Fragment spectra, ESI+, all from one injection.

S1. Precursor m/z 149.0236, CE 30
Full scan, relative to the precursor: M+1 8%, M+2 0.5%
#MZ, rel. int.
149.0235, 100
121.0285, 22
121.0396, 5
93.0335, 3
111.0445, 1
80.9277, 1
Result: Ion formula C8H5O3+; adduct and structure open. (p = 1.00). Retention time: 12.1 min.
Peak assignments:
  93.0335 C6H5O+ (loss of C2O2)
  121.0285 C7H5O2+ (loss of CO)
  149.0235 precursor

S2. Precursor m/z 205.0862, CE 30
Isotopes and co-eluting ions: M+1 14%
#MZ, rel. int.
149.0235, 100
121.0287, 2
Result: Ion formula C12H13O3+; adduct and structure open. (p = 0.97). Retention time: 12.0 min.
Peak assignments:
  149.0235 C8H5O3+ (loss of C4H8)

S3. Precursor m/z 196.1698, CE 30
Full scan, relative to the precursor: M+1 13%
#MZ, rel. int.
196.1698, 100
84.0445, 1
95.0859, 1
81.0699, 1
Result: Ion formula C12H22NO+; adduct and structure open. (p = 1.00). Retention time: 12.1 min.
Peak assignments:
  81.0699 C6H9+
  84.0445 C4H6NO+
  95.0859 C7H11+
  196.1698 precursor

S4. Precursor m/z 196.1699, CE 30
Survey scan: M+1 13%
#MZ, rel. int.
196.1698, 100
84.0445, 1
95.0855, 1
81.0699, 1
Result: Ion formula C12H22NO+; adduct and structure open. (p = 1.00). Retention time: 12.0 min.
Peak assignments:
  81.0699 C6H9+
  84.0445 C4H6NO+
  95.0855 C7H11+
  196.1698 precursor

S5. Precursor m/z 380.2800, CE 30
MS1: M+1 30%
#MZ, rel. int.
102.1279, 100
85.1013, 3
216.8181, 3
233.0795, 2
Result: Ion formula C22H38NO4+; adduct and structure open. (p = 0.96). Retention time: 12.2 min.
Peak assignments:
  102.1279 C6H16N+

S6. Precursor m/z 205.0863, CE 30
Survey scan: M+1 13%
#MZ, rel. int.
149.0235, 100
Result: Ion formula C12H13O3+; adduct and structure open. (p = 1.00). Retention time: 12.1 min.
Peak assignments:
  149.0235 C8H5O3+ (loss of C4H8)

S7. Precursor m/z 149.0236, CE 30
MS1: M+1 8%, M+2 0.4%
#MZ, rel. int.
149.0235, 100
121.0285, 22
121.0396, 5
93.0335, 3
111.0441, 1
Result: Ion formula C8H5O3+; adduct and structure open. (p = 1.00). Retention time: 12.0 min.
Peak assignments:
  93.0335 C6H5O+ (loss of C2O2)
  121.0285 C7H5O2+ (loss of CO)
  149.0235 precursor

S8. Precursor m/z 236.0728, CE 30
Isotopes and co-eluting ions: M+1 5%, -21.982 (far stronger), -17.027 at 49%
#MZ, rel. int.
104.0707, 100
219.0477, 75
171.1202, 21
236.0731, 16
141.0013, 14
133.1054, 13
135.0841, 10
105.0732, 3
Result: Unassigned. Retention time: 12.2 min.

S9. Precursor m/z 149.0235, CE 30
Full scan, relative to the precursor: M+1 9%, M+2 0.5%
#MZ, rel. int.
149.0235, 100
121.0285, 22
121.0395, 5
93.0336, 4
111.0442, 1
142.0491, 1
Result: Ion formula C8H5O3+; adduct and structure open. (p = 1.00). Retention time: 12.1 min.
Peak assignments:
  93.0336 C6H5O+ (loss of C2O2)
  121.0285 C7H5O2+ (loss of CO)
  149.0235 precursor

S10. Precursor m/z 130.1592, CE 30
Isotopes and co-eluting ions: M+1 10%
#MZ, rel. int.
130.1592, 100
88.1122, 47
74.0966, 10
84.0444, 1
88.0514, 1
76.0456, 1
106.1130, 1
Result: Ion formula C8H20N+; adduct and structure open. Likely class: Organonitrogen compounds. (p = 1.00). Retention time: 12.1 min.
Peak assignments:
  74.0966 C4H12N+ (loss of C4H8)
  88.1122 C5H14N+ (loss of C3H6)
  130.1592 precursor

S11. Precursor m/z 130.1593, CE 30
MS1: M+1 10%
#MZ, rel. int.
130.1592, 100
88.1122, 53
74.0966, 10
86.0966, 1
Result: Ion formula C8H20N+; adduct and structure open. Likely class: Organonitrogen compounds. (p = 1.00). Retention time: 12.1 min.
Peak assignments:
  74.0966 C4H12N+ (loss of C4H8)
  88.1122 C5H14N+ (loss of C3H6)
  130.1592 precursor

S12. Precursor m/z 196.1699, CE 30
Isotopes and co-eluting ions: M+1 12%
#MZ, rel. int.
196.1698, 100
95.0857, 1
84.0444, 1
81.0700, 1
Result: Ion formula C12H22NO+; adduct and structure open. (p = 1.00). Retention time: 12.1 min.
Peak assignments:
  81.0700 C6H9+
  84.0444 C4H6NO+
  95.0857 C7H11+
  196.1698 precursor

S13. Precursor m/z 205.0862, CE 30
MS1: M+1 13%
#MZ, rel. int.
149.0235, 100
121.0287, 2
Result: Ion formula C12H13O3+; adduct and structure open. (p = 1.00). Retention time: 12.1 min.
Peak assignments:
  149.0235 C8H5O3+ (loss of C4H8)
Ranked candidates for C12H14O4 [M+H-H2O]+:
  Monobutyl phthalate, CCCCOC(=O)c1ccccc1C(=O)O (10%)
  none of these (90%)

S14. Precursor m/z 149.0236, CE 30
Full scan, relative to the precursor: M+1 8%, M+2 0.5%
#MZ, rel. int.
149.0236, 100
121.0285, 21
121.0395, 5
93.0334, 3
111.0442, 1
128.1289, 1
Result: Ion formula C8H5O3+; adduct and structure open. (p = 1.00). Retention time: 12.2 min.
Peak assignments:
  93.0334 C6H5O+ (loss of C2O2)
  121.0285 C7H5O2+ (loss of CO)
  149.0236 precursor

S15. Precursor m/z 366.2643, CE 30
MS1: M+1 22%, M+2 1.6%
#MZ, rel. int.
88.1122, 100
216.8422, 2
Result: Ion formula C21H36NO4+; adduct and structure open. (p = 0.92). Retention time: 12.0 min.
Peak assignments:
  88.1122 C5H14N+

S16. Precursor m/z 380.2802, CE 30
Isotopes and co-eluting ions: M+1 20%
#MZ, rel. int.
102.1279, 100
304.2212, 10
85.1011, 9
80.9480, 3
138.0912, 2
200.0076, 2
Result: Ion formula probably C22H38NO4+. (p = 0.88). Retention time: 12.1 min.
Peak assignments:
  85.1011 C6H13+
  102.1279 C6H16N+

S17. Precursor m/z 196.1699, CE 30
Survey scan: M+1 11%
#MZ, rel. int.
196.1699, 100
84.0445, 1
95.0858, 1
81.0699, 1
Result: Ion formula C12H22NO+; adduct and structure open. (p = 1.00). Retention time: 12.1 min.
Peak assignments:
  81.0699 C6H9+
  84.0445 C4H6NO+
  95.0858 C7H11+
  196.1699 precursor

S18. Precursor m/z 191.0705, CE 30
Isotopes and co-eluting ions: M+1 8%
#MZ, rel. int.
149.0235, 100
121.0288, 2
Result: Ion formula C11H11O3+; adduct and structure open. (p = 0.99). Retention time: 12.0 min.
Peak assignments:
  149.0235 C8H5O3+ (loss of C3H6)
Ranked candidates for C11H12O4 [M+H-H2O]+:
  2-propoxycarbonylbenzoic acid, CCCOC(=O)c1ccccc1C(=O)O (40%)
  none of these (60%)

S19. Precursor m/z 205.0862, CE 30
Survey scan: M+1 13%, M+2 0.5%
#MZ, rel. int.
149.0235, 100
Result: Ion formula C12H13O3+; adduct and structure open. (p = 1.00). Retention time: 12.1 min.
Peak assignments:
  149.0235 C8H5O3+ (loss of C4H8)

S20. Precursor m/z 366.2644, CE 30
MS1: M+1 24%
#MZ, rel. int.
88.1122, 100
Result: Ion formula C21H36NO4+; adduct and structure open. (p = 0.92). Retention time: 12.0 min.
Peak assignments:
  88.1122 C5H14N+

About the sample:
Organism: Arabidopsis thaliana
Acquired on: Thermo Q Exactive HF hybrid Orbitrap
Method: lipidomics, CSH C18, positive mode
Material: plant tissue
Dataset: Arabidopsis Nit1 knockout metabolomics
